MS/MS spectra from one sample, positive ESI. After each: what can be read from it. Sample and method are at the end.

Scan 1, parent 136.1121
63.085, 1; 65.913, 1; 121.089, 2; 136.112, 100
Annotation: Composition C9H14N+; not identified further. RT 1244 s. Collision energy 35.
Assigned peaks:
- m/z 136.112 C9H14N+ (precursor)
- m/z 121.089 C8H11N+•

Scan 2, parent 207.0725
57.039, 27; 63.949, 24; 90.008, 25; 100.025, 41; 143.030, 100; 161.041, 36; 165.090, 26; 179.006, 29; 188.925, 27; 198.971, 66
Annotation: Not annotated. RT 1246 s. Collision energy 35.

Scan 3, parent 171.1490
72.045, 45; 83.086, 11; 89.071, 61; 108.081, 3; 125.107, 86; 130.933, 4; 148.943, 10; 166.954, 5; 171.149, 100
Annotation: Likely formula C9H18N2O ([M+H]+, ion C9H19N2O+). RT 1245 s. Collision energy 35.
Assigned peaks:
- m/z 171.149 C9H19N2O+ (precursor)
- m/z 125.107 C7H13N2+ (C2H6O lost)
- m/z 89.071 C3H9N2O+ (C6H10 lost)
- m/z 83.086 C6H11+ (C3H8N2O lost)
- m/z 72.045 C3H6NO+ (C6H13N lost)

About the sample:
Acquired on: Q Exactive
Run type: blank
Method: HILIC positive mode DDA
Study: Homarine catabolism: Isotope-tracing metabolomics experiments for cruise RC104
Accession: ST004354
